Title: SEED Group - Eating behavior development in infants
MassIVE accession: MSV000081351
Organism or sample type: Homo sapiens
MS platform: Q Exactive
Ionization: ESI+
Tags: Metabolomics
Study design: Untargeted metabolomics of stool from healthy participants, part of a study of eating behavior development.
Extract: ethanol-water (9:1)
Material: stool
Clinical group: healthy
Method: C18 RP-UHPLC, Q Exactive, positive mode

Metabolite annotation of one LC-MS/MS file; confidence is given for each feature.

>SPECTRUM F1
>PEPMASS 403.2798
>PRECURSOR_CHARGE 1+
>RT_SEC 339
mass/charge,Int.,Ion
60.0448,4.81,C2H6NO+
67.0545,6.52,C5H7+
69.0701,4.40,C5H9+
79.0544,6.77,C6H7+
81.0700,15.53,C6H9+
83.0856,4.85,C6H11+
85.0648,4.55,C5H9O+
91.0541,4.40,C7H7+
93.0698,19.15,C7H9+
95.0854,15.17,C7H11+
105.0699,11.60,C8H9+
106.0498,19.26,C3H8NO3+
107.0854,17.86,C8H11+
109.1012,11.49,C8H13+
116.0341,5.75,C4H6NO3+
119.0854,9.07,C9H11+
121.1011,12.59,C9H13+
123.1168,5.62,C9H15+
133.1011,42.21,
135.1167,6.65,C10H15+
137.1324,4.27,C10H17+
145.0607,38.09,C5H9N2O3+
147.1167,21.47,C11H15+
149.1324,50.98,C11H17+
161.1325,4.86,C12H17+
163.1481,5.93,C12H19+
189.1636,100.00,C14H21+
207.1743,18.49,C14H23O+
223.2056,9.90,C15H27O+
252.2317,5.13,C16H30NO+
267.1950,17.79,C16H27O3+
270.2426,5.06,C16H32NO2+
298.2366,13.00,C17H32NO3+
327.2169,6.77,C18H31O5+
367.2587,4.34,C20H35N2O4+
385.2694,8.61,C20H37N2O5+
$$$$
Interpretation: C20H39N2O6+; most likely C20H38N2O6 as [M+H]+. No structure assigned. Likely class: Carboxylic acids and derivatives.
Possible structures for C20H38N2O6 [M+H]+ (probability): CC(C)CCCCCCCCCC(O)CC(=O)NCC(=O)NC(CO)C(=O)O (in silico): 11%; CCCCCCCCCCCCC(O)CC(=O)NCC(=O)NC(CO)C(=O)O (in silico): 5%; something else: 84%

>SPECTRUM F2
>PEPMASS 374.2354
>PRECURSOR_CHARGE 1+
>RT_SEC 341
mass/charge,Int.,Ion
55.0547,27.17,C4H7+
57.0704,22.14,C4H9+
67.0545,42.53,C5H7+
69.0701,72.27,C5H9+
79.0544,17.03,C6H7+
81.0700,93.99,C6H9+
83.0492,20.36,C5H7O+
83.0856,48.75,C6H11+
88.0394,19.41,C3H6NO2+
91.0543,26.95,C7H7+
93.0698,33.06,C7H9+
95.0855,100.00,C7H11+
97.1012,43.75,C7H13+
105.0699,25.61,C8H9+
107.0855,26.44,C8H11+
109.1011,62.50,C8H13+
111.1168,24.84,C8H15+
119.0854,31.69,C9H11+
121.1012,38.89,C9H13+
123.1166,27.95,C9H15+
133.1012,45.85,
135.1167,36.40,C10H15+
137.0961,18.62,C9H13O+
137.1325,21.18,C10H17+
147.1168,28.91,C11H15+
161.1324,25.44,C12H17+
175.1478,15.56,C13H19+
193.1949,88.87,C14H25+
217.1950,61.52,C16H25+
230.2478,23.13,C14H32NO+
235.2055,40.26,C16H27O+
269.2667,17.76,
270.2696,31.08,
285.1884,17.26,C16H29O2S+
357.2092,23.39,C19H33O4S+
374.2345,29.59,precursor
$$$$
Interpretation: C19H36NO4S+; most likely C19H35NO4S as [M+H]+. No structure assigned.
Possible structures for C19H35NO4S [M+H]+ (probability): CCCCCCC=CCCCCCC(CC(=O)O)SCC(N)C(=O)O (in silico): 10%; something else: 90%

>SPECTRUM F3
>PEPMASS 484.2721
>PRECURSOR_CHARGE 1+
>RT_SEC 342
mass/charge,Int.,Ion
57.0340,3.29,
57.0704,3.62,
60.0812,22.52,C3H10N+
67.0545,10.26,C5H7+
69.0701,3.80,
79.0544,8.71,C6H7+
81.0700,11.57,C6H9+
84.0808,3.19,
85.0285,100.00,C4H5O2+
89.0598,4.50,
91.0542,9.77,C7H7+
93.0699,9.56,C7H9+
95.0854,10.65,C7H11+
105.0699,11.91,C8H9+
107.0856,6.75,C8H11+
109.1012,4.90,C8H13+
117.0696,3.91,
119.0854,16.59,C9H11+
121.1010,6.06,C9H13+
130.0863,6.74,C6H12NO2+
131.0853,4.68,C10H11+
133.1011,12.54,
144.1019,11.30,C7H14NO2+
145.1009,5.23,C11H13+
147.1168,6.53,C11H15+
171.1380,5.43,C10H19O2+
187.1480,4.20,C14H19+
189.1638,12.96,C14H21+
203.1796,4.33,C15H23+
313.2724,3.00,
392.2778,3.56,
447.3471,3.22,
466.2619,20.50,C25H40NO5S+
484.2719,50.78,precursor
$$$$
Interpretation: The ion is best explained as C25H42NO6S+.

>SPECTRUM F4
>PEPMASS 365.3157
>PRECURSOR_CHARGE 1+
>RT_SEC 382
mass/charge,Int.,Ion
81.0699,0.81,C6H9+
87.0441,1.31,C4H7O2+
95.0854,0.74,C7H11+
128.1089,0.55,
171.1382,0.53,C10H19O2+
209.2010,3.35,C13H25N2+
227.2013,0.73,C14H27O2+
235.1807,1.41,C14H23N2O+
251.2474,0.54,C16H31N2+
253.1909,2.36,C14H25N2O2+
279.2788,12.08,C18H35N2+
280.2822,0.79,
305.2077,0.51,
347.3061,1.29,C22H39N2O+
365.3161,100.00,precursor
$$$$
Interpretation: Ion formula C22H41N2O2+; adduct and structure open.

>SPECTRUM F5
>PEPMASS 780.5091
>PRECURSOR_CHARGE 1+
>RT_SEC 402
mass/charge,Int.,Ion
57.0703,12.10,C4H9+
59.0495,5.06,C3H7O+
71.0857,26.73,C5H11+
73.0286,4.88,C3H5O2+
73.0649,3.38,
85.1012,16.83,C6H13+
87.0440,42.33,C4H7O2+
89.0597,38.21,C4H9O2+
91.0541,3.35,
103.0389,100.00,C4H7O3+
103.0752,3.45,
121.0646,10.42,C8H9O+
131.0702,11.58,C6H11O3+
133.0858,23.22,
135.0803,3.60,
147.0652,9.59,C6H11O4+
147.0804,7.92,C10H11O+
149.0961,4.32,C10H13O+
163.1118,3.62,
165.0909,4.93,C10H13O2+
175.0966,4.64,C8H15O4+
177.1123,3.73,
191.0913,3.19,
247.2052,13.95,C17H27O+
291.2311,14.60,C19H31O2+
447.3472,4.15,
$$$$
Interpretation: C39H74NO14+; most likely C39H70O14 as [M+NH4]+. No structure assigned. Likely class: Phenol ethers.
Possible structures for C39H70O14 [M+NH4]+ (probability): CCCCCCCCCc1ccc(OCCOCCOCCOCCOCCOCCOCCOCCOCCOCCOCCOCC(=O)O)cc1: 43%; CCC(C)CCC(CC)c1ccc(OCCOCCOCCOCCOCCOCCOCCOCCOCCOCCOCCOCC(=O)O)cc1: 6%; something else: 51%

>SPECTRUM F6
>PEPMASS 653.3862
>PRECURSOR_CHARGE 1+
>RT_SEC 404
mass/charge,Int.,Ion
57.0703,4.04,C4H9+
67.0544,2.25,C5H7+
69.0701,1.58,C5H9+
71.0858,5.92,C5H11+
73.0286,4.28,C3H5O2+
73.0650,2.16,C4H9O+
79.0544,2.00,C6H7+
81.0700,4.16,C6H9+
85.1012,4.12,C6H13+
87.0441,18.02,C4H7O2+
89.0597,25.20,C4H9O2+
91.0542,1.81,C7H7+
93.0700,3.49,C7H9+
95.0854,2.53,C7H11+
105.0697,1.58,C8H9+
107.0854,2.05,C8H11+
109.1010,2.36,C8H13+
111.0416,4.01,C4H8NaO2+
117.0908,1.69,C6H13O2+
119.0857,1.97,C9H11+
121.0648,3.32,C8H9O+
121.1011,1.67,C9H13+
131.0701,1.94,C6H11O3+
133.0859,12.99,
133.1009,2.30,
141.0157,2.42,C4H6NaO4+
155.0676,2.03,C6H12NaO3+
177.1119,3.78,C8H17O4+
185.0417,2.66,C6H10NaO5+
213.0729,2.09,C8H14NaO5+
229.0683,1.95,C8H14NaO6+
271.1517,1.67,C12H24NaO5+
301.1251,1.72,C12H22NaO7+
447.3466,1.81,C28H47O4+
595.3813,8.67,
653.3872,100.00,precursor
$$$$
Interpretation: C33H58NaO11+; most likely C33H58O11 as [M+Na]+. No structure assigned. Likely class: Benzene and substituted derivatives.

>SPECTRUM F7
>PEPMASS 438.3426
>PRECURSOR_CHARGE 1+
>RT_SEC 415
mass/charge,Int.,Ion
57.0704,8.39,C4H9+
59.0496,3.07,
71.0858,9.66,C5H11+
81.0699,3.94,
85.1012,8.71,C6H13+
87.0441,100.00,C4H7O2+
89.0598,15.21,C4H9O2+
95.0856,4.56,C7H11+
103.0391,10.30,C4H7O3+
103.0754,5.89,C5H11O2+
121.1012,5.47,C9H13+
133.0858,7.80,
163.1481,5.05,C12H19+
227.2007,49.02,C14H27O2+
228.2039,3.77,
319.2243,3.78,
379.2460,16.15,
$$$$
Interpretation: C22H48NO7+; most likely C22H44O7 as [M+NH4]+. No structure assigned.

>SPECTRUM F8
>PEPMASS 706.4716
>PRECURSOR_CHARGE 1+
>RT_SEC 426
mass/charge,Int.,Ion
57.0703,13.51,C4H9+
71.0858,34.08,C5H11+
73.0286,100.00,C3H5O2+
73.0650,3.73,
85.1013,21.53,C6H13+
87.0441,20.91,C4H7O2+
89.0597,45.09,C4H9O2+
93.0699,3.05,
117.0546,3.26,
121.0648,13.50,C8H9O+
131.0704,5.53,C6H11O3+
133.0859,26.59,
147.0804,8.80,C10H11O+
149.0961,4.50,C10H13O+
165.0910,6.71,C10H13O2+
175.0966,3.13,
177.1123,6.58,C8H17O4+
205.1071,5.31,C9H17O5+
247.2055,17.36,C17H27O+
291.2313,18.02,C19H31O2+
447.3466,4.05,
$$$$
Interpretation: C36H68NO12+; most likely C36H64O12 as [M+NH4]+. No structure assigned.
Possible structures for C36H64O12 [M+NH4]+ (probability): CCCCCCCCCc1ccc(OCCOCCOCCOCCOCCOCCOCCOCCOCCOCCOC=O)cc1 (in silico): 15%; CCCCCCCCCc1ccc(OCCOCCOCCOCCOCCOCCOCCOCCOCCOCC(=O)OC)cc1: 8%; CCCCCCCCCc1ccc(OCCOCCOCCOCCOCCOCCOCCOCCOCCOCCC(=O)O)cc1: 7%; something else: 70%

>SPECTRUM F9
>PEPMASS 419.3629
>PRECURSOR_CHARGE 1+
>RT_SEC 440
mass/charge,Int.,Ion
57.0703,0.61,C4H9+
87.0441,2.30,C4H7O2+
95.0857,0.62,C7H11+
110.0837,0.53,
112.0757,0.64,C6H10NO+
209.1297,0.62,
227.2001,1.28,C14H27O2+
255.2318,3.49,C16H31O2+
333.3263,15.23,C22H41N2+
334.3291,1.64,
419.3635,100.00,precursor
$$$$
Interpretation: Ion formula C26H47N2O2+; adduct and structure open.

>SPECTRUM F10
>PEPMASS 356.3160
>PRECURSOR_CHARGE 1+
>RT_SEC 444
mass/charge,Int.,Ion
55.0547,3.90,C4H7+
57.0703,4.20,C4H9+
58.0656,2.47,C3H8N+
67.0546,1.99,C5H7+
69.0702,7.39,C5H9+
70.0654,5.52,C4H8N+
71.0858,3.29,C5H11+
72.0447,3.42,C3H6NO+
73.0287,4.20,C3H5O2+
74.0603,3.13,C3H8NO+
81.0700,3.77,C6H9+
82.0653,3.54,C5H8N+
83.0856,7.98,C6H11+
85.1013,2.40,C6H13+
86.0601,3.91,C4H8NO+
87.0441,2.79,C4H7O2+
90.9765,1.93,
95.0854,4.27,C7H11+
97.1012,6.34,C7H13+
98.0601,8.78,C5H8NO+
99.0441,5.23,C5H7O2+
100.0757,4.49,C5H10NO+
109.1013,1.93,C8H13+
111.1169,2.54,C8H15+
116.0706,45.17,C5H10NO2+
117.0545,7.83,C5H9O3+
118.0862,3.72,C5H12NO2+
240.2685,33.03,C16H34N+
241.2717,2.02,
266.2838,3.32,C18H36N+
278.2835,5.60,C19H36N+
296.2941,35.77,C19H38NO+
297.2976,3.32,
328.3214,2.67,C20H42NO2+
338.3052,9.35,C21H40NO2+
356.3161,100.00,precursor
$$$$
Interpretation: Best ion formula, uncertain: C21H42NO3+.

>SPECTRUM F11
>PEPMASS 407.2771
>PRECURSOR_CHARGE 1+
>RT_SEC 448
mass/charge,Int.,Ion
55.0547,0.74,
57.0704,0.83,
67.0546,2.01,C5H7+
69.0702,2.54,C5H9+
71.0857,1.06,C5H11+
79.0544,0.84,
81.0699,3.96,C6H9+
83.0857,0.73,
87.0441,0.88,C4H7O2+
89.0598,0.84,
93.0699,1.01,C7H9+
95.0855,6.76,C7H11+
96.0888,0.64,
97.1013,0.84,
107.0856,2.14,C8H11+
109.1012,4.11,C8H13+
121.1010,1.17,C9H13+
123.1165,2.33,C9H15+
135.1171,2.71,C10H15+
137.1326,0.66,
149.1326,2.51,C11H17+
247.2425,1.11,C18H31+
255.2314,0.99,C16H31O2+
256.2354,2.32,
281.1715,2.04,C14H26NaO4+
287.2348,2.60,C18H32NaO+
295.1511,2.19,C14H24NaO5+
320.3150,0.75,
321.3259,3.85,
347.2558,21.17,C20H36NaO3+
348.2596,1.92,
407.2773,100.00,precursor
$$$$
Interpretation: C22H40NaO5+; most likely C22H40O5 as [M+Na]+. No structure assigned.

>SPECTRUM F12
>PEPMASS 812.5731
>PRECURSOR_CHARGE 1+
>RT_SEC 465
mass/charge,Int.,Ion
57.0704,4.68,C4H9+
67.0546,7.95,C5H7+
71.0857,5.09,C5H11+
73.0287,6.00,C3H5O2+
81.0700,4.86,C6H9+
85.1013,3.78,
87.0441,9.28,C4H7O2+
89.0598,21.15,C4H9O2+
91.0542,3.45,
93.0701,3.53,
95.0855,5.15,C7H11+
109.1012,7.87,C8H13+
119.0854,3.24,
131.0857,3.56,
133.0860,10.05,
199.1328,79.79,C11H19O3+
200.1362,3.96,
227.2007,100.00,C14H27O2+
228.2038,7.96,
$$$$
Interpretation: C41H82NO14+; most likely C41H78O14 as [M+NH4]+. No structure assigned.

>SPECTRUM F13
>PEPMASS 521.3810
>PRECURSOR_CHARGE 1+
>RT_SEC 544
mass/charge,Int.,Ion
89.0600,18.41,
129.0737,3.43,
133.0863,8.07,
169.8996,3.70,
205.0717,3.88,
311.2952,6.37,C20H39O2+
401.3409,6.17,C27H45O2+
461.3611,35.60,C27H50NaO4+
521.3804,100.00,precursor
$$$$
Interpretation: C29H54NaO6+; most likely C29H54O6 as [M+Na]+. No structure assigned.
